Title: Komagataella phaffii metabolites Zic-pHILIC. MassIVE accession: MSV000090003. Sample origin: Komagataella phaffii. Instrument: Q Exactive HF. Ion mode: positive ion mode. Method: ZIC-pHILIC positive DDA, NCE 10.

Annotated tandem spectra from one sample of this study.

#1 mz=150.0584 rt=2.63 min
56.050=461 C3H6N+ loss of C2H6O2S; 61.011=145 C2H5S+ loss of C3H7NO2; 74.024=22 C2H4NO2+ loss of C3H8S; 74.060=48 C3H8NO+ loss of C2H4OS; 87.026=55 C4H7S+ loss of CH5NO2; 102.055=231 C4H8NO2+ loss of CH4S; 104.053=1000 C4H10NS+ loss of CH2O2; 133.032=665 C5H9O2S+ loss of NH3; 150.058=183 precursor
Result: [M+H]+ of Methionine (C5H11NO2S); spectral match. S(C)CCC(N)C(=O)O. Compound class: Carboxylic acids and derivatives.

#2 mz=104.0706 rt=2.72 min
58.065=1000 C3H8N+ loss of CH2O2; 60.045=26; 60.081=23; 61.011=48; 72.062=24; 74.910=25; 86.060=211 C4H8NO+ loss of H2O; 104.071=334 precursor
Result: C4H10NO2+; most likely C4H9NO2 as [M+H]+. No structure assigned.

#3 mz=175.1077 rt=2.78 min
112.076=383 C6H10NO+ loss of CH5NO2; 129.102=221 C6H13N2O+ loss of CH2O2; 130.050=421 C5H8NO3+ loss of C2H7N; 158.081=1000 C7H12NO3+ loss of NH3; 175.108=388 precursor
Result: Ion formula C7H15N2O3+; adduct and structure open. Likely class: Carboxylic acids and derivatives.
Candidates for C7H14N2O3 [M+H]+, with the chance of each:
  N-Alpha-Acetyl-Ornithine, CC(=O)NC(CCCN)C(=O)O (0.20)
  Glutamine, N-ethyl-, CCNC(CCC(N)=O)C(=O)O (0.03)
  other (0.77)

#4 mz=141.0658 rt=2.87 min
81.045=104 C4H5N2+ loss of C2H4O2; 82.053=33; 95.060=213 C5H7N2+ loss of CH2O2; 111.055=607 C5H7N2O+ loss of CH2O; 123.055=666 C6H7N2O+ loss of H2O; 141.066=1000 precursor
Result: Ion formula C6H9N2O2+; adduct and structure open.

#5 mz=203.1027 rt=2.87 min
109.076=23; 123.055=27; 125.071=373 C6H9N2O+ loss of C2H6O3; 139.087=49 C7H11N2O+ loss of CH2O2 + H2O; 155.082=296 C7H11N2O2+ loss of CH4O2; 167.082=1000 C8H11N2O2+ loss of 2 H2O; 185.092=812 C8H13N2O3+ loss of H2O; 203.103=536 precursor
Result: C8H15N2O4+; most likely C8H14N2O4 as [M+H]+. No structure assigned. Likely class: Azoles.
Candidates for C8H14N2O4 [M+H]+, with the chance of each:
  Cc1ncc(C(O)C(O)C(O)CO)[nH]1 (in silico) (0.12)
  Cn1cnc(C(O)C(O)C(O)CO)c1 (in silico) (0.03)
  other (0.85)

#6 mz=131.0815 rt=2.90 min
53.956=33; 58.065=95 C3H8N+ loss of C2H3NO2; 61.061=33; 67.918=28; 77.960=31; 78.008=28; 84.081=56; 85.076=591 C4H9N2+ loss of CH2O2; 85.084=219; 86.060=144 C4H8NO+ loss of CH3NO;
90.055=458 C3H8NO2+ loss of C2H3N; 114.055=221 C5H8NO2+ loss of NH3; 131.082=1000 precursor
Result: Ion formula C5H11N2O2+; adduct and structure open. Likely class: Carboxylic acids and derivatives.

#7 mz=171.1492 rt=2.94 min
55.055=6; 58.065=304 C3H8N+; 96.081=65 C6H10N+ loss of C3H9NO; 113.107=29 C6H13N2+ loss of C3H6O; 114.091=29 C6H12NO+ loss of C3H7N; 125.107=35 C7H13N2+ loss of C2H6O; 126.091=8; 130.086=9; 136.112=9; 153.139=38 C9H17N2+ loss of H2O;
154.123=94 C9H16NO+ loss of NH3; 171.149=1000 precursor
Result: C9H19N2O+; most likely C9H18N2O as [M+H]+. No structure assigned.
Candidates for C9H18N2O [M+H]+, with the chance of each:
  CC1(C)CC(=NO)CC(C)(C)N1 (0.38)
  other (0.62)

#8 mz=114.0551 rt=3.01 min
55.018=237 C3H3O+ loss of C2H5NO; 60.045=35; 63.915=20; 68.050=178 C4H6N+ loss of CH2O2; 69.034=36; 72.045=34; 86.060=1000 C4H8NO+ loss of CO; 96.045=83 C5H6NO+ loss of H2O; 101.926=20; 114.055=378 precursor
Result: Ion formula C5H8NO2+; adduct and structure open.

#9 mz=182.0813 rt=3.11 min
119.049=96 C8H7O+ loss of CH5NO2; 123.044=201 C7H7O2+ loss of C2H5NO; 136.076=1000 C8H10NO+ loss of CH2O2; 147.044=128 C9H7O2+ loss of H2O + NH3; 165.055=790 C9H9O3+ loss of NH3; 182.081=109 precursor
Result: Putatively Tyrosine (C9H11NO3, [M+H]+): NC(Cc1ccc(O)cc1)C(=O)O. Class: Carboxylic acids and derivatives.

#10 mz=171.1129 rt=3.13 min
55.055=22 C4H7+; 58.065=285 C3H8N+; 72.044=10; 82.065=9; 87.983=9; 89.071=30 C3H9N2O+ loss of C5H6O; 96.081=52 C6H10N+ loss of C2H5NO2; 113.107=28 C6H13N2+ loss of C2H2O2; 114.091=39 C6H12NO+ loss of C2H3NO; 125.107=168 C7H13N2+ loss of CH2O2;
126.091=17 C7H12NO+ loss of CH3NO; 136.112=10; 142.086=14 C7H12NO2+ loss of CH3N; 153.103=14 C8H13N2O+ loss of H2O; 153.139=31; 154.086=21 C8H12NO2+ loss of NH3; 154.123=84; 171.113=1000 precursor
Result: Ion formula C8H15N2O2+; adduct and structure open.

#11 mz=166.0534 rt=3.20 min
56.050=167 C3H6N+; 74.024=1000 C2H4NO2+ loss of C3H8OS; 75.026=302; 102.055=207 C4H8NO2+ (piece *CCC(N)C(=O)O); 149.027=210 C5H9O3S+ loss of NH3; 166.053=307 precursor
Result: [M+H]+, C5H11NO3S, CS(=O)CCC(N)C(=O)O, Methionine sulfoxide [level 2]. Compound class: Organic acids and derivatives / Carboxylic acids and derivatives.

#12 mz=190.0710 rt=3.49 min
84.044=109 C4H6NO+; 90.091=27; 102.055=102 C4H8NO2+ loss of C3H4O3; 130.050=1000 C5H8NO3+ (piece *CC(N=C(C)O)C(=O)O); 144.066=59 C6H10NO3+ loss of CH2O2; 148.061=238 C5H10NO4+ loss of C2H2O; 172.061=53 C7H10NO4+ loss of H2O; 173.071=49; 190.071=21 precursor
Result: Neutral formula C7H11NO5 ([M+H]+); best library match N-acetyl-dl-glutamic acid, SMILES CC(O)=NC(CCC(=O)O)C(=O)O. (Organic acids and derivatives / Carboxylic acids and derivatives)

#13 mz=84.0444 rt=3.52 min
52.976=34; 56.050=247 C3H6N+ loss of CO; 60.058=38; 71.961=37; 72.005=42; 84.045=1000 precursor
Result: Ion formula C4H6NO+; adduct and structure open. May be an in-source fragment.

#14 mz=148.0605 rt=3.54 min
84.044=1000 C4H6NO+ loss of CH2O2 + H2O; 102.055=392 C4H8NO2+ loss of CH2O2; 130.050=392 C5H8NO3+ loss of H2O; 148.060=129 precursor
Result: C5H9NO4, seen as [M+H]+. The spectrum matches glutamic acid, NC(CCC(=O)O)C(=O)O (MSI level 2). Compound class: Carboxylic acids and derivatives. Co-elutes with 12, which gives this ion as a fragment: possibly formed in the source.

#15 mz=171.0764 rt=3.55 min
84.044=357 C4H6NO+ loss of C3H5NO2; 125.107=37; 130.050=1000 C5H8NO3+ loss of C2H3N
Result: Ion formula C7H11N2O3+; adduct and structure open.

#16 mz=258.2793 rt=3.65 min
104.107=341 C5H14NO+; 258.279=1000 precursor
Result: Ion formula C16H36NO+; adduct and structure open.

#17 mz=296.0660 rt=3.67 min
72.080=10; 74.952=9; 86.096=41 C5H12N+; 104.107=430 C5H14NO+ choline; 236.993=286 C5H11KO6P+ (piece *CCOP(=O)([O-])OCC(O)CO); 296.066=1000 precursor
Result: C8H20NO6P, seen as [M+K]+; assigned to Glycero-3-phosphocholine, C[N+](C)(C)CCOP(=O)([O-])OCC(O)CO. Likely class: Glycerophospholipids.
Candidates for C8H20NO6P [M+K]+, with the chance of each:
  Glycero-3-phosphocholine, C[N+](C)(C)CCOP(=O)([O-])OCC(O)CO (0.93)
  other (0.07)

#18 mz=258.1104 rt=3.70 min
104.107=969 C5H14NO+; 184.073=24; 258.110=1000 precursor
Result: Ion formula C8H21NO6P+; adduct and structure open. Likely class: Glycerophospholipids.

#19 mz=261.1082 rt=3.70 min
114.055=155 C5H8NO2+; 130.050=32; 132.066=1000 C5H10NO3+; 198.076=88 C9H12NO4+ loss of CH5NO2; 243.098=43 C10H15N2O5+ loss of H2O; 244.082=154 C10H14NO6+ loss of NH3; 261.108=558 precursor
Result: C10H17N2O6+; most likely C10H16N2O6 as [M+H]+. No structure assigned. Likely class: Carboxylic acids and derivatives.
Candidates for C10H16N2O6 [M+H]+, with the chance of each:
  NC(CCC(=O)NCC(=O)CCC(=O)O)C(=O)O (in silico) (0.09)
  NC(CCC(=O)NC(CCC=O)C(=O)O)C(=O)O (0.06)
  NC(CCC(=O)NC(C=O)CCC(=O)O)C(=O)O (in silico) (0.03)
  other (0.82)

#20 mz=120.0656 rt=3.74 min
56.050=408 C3H6N+ loss of CH2O2 + H2O; 74.060=1000 C3H8NO+ loss of CH2O2; 84.044=37; 102.055=315 C4H8NO2+ loss of H2O; 102.091=29; 120.066=93 precursor
Result: C4H10NO3+; most likely C4H9NO3 as [M+H]+. No structure assigned. Likely class: Carboxylic acids and derivatives.
Candidates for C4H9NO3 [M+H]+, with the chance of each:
  threonine, CC(O)C(N)C(=O)O (0.16)
  other (0.84)

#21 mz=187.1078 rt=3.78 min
50.013=21; 95.061=49 C5H7N2+ loss of C3H8O3; 109.076=36 C6H9N2+ loss of C2H6O3; 151.087=101 C8H11N2O+ loss of 2 H2O; 169.097=102 C8H13N2O2+ loss of H2O; 187.108=1000 precursor
Result: C8H15N2O3+; most likely C8H14N2O3 as [M+H]+. No structure assigned.

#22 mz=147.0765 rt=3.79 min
84.044=828 C4H6NO+ loss of CH5NO2; 101.071=79 C4H9N2O+ loss of CH2O2; 102.055=34 C4H8NO2+ loss of CH3NO; 105.954=21; 123.964=213; 130.050=1000 C5H8NO3+ loss of NH3; 147.077=81 precursor
Result: C5H10N2O3, seen as [M+H]+. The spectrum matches Glutamine, N=C(O)CCC(N)C(=O)O (MSI level 2). Isomers are not excluded. Compound class: Carboxylic acids and derivatives.

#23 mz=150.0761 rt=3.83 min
60.045=62 C2H6NO+ loss of C3H6O3; 72.003=20; 72.044=688 C3H6NO+ loss of C2H6O3; 84.044=140 C4H6NO+ loss of CH6O3; 85.029=22 C4H5O2+ loss of CH7NO2; 85.048=27; 87.894=22; 96.045=40 C5H6NO+ loss of 3 H2O; 97.029=22 C5H5O2+ loss of 2 H2O + NH3; 102.055=38 C4H8NO2+ loss of CH4O2;
114.055=174 C5H8NO2+ loss of 2 H2O; 132.066=1000 C5H10NO3+ loss of H2O; 137.129=21; 150.076=424 precursor
Result: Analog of Glucosamine (NC1C(O)OC(CO)C(O)C1O); mass difference -30.0106, -CH2O. That gives C5H11NO4 ([M+H]+). Treat the relationship as a lead only.

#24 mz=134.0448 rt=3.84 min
74.024=1000 C2H4NO2+ loss of C2H4O2; 87.074=23; 88.039=781 C3H6NO2+ loss of CH2O2; 116.034=138 C4H6NO3+ loss of H2O; 134.045=86 precursor
Result: C4H7NO4, seen as [M+H]+; assigned to Aspartic acid, NC(CC(=O)O)C(=O)O. Likely class: Carboxylic acids and derivatives.
Candidates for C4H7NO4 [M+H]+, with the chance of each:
  Aspartic acid, NC(CC(=O)O)C(=O)O (0.97)
  other (0.03)

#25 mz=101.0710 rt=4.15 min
56.050=124 C3H6N+ loss of CH3NO; 56.968=37; 59.061=389 C2H7N2+ loss of C2H2O; 60.045=58 C2H6NO+ loss of C2H3N; 61.075=51; 62.070=38; 76.033=40; 77.974=52; 84.045=1000 C4H6NO+ loss of NH3; 101.071=104 precursor
Result: C4H9N2O+; most likely C4H8N2O as [M+H]+. No structure assigned. Likely class: Carboxylic acids and derivatives.

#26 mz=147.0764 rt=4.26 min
64.927=35; 84.044=634 C4H6NO+ loss of CH5NO2; 101.071=93 C4H9N2O+ loss of CH2O2; 102.055=22 C4H8NO2+ loss of CH3NO; 123.964=416; 130.050=1000 C5H8NO3+ loss of NH3; 133.895=22; 142.924=22; 147.076=91 precursor
Result: Neutral formula C5H10N2O3 ([M+H]+); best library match Glutamine, SMILES N=C(O)CCC(N)C(=O)O. Class: Carboxylic acids and derivatives.

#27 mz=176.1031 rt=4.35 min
70.065=138 C4H8N+; 113.071=252 C5H9N2O+ loss of CH5NO2; 114.055=37 C5H8NO2+ loss of CH6N2O; 115.087=112 C5H11N2O+ loss of CH3NO2; 116.071=49 C5H10NO2+ (piece *CCCC(N)C(=O)O); 159.077=1000 C6H11N2O3+ loss of NH3; 176.103=54 precursor
Result: Level 2: Citrulline | C6H13N3O3 | [M+H]+ | NC(=O)NCCCC(N)C(=O)O Isomers are not excluded. (Organic acids and derivatives > Carboxylic acids and derivatives)

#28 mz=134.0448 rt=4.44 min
58.985=20; 63.019=23; 67.904=21; 69.030=21; 70.029=28; 71.015=21; 74.024=1000 C2H4NO2+ loss of C2H4O2; 86.995=21; 88.039=988 C3H6NO2+ loss of CH2O2; 116.034=140 C4H6NO3+ loss of H2O;
134.045=70 precursor
Result: C4H7NO4, seen as [M+H]+; assigned to Aspartic acid, NC(CC(=O)O)C(=O)O. Likely class: Carboxylic acids and derivatives.
Candidates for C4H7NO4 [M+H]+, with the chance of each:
  Aspartic acid, NC(CC(=O)O)C(=O)O (0.97)
  other (0.03)

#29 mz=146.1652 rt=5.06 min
51.983=23; 52.918=25; 58.065=38 C3H8N+ loss of C4H12N2; 63.994=24; 64.048=25; 69.925=22; 72.081=1000 C4H10N+ (piece *CCCCN); 73.962=28; 74.068=28; 75.092=70 C3H11N2+ loss of C4H9N;
83.067=27; 95.898=29; 112.112=269; 118.995=26; 129.139=201 C7H17N2+ loss of NH3; 144.061=24; 146.165=153 precursor
Result: Neutral formula C7H19N3 ([M+H]+); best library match spermidine, SMILES C(CN)CCNCCCN. Belongs to Organic nitrogen compounds / Organonitrogen compounds.
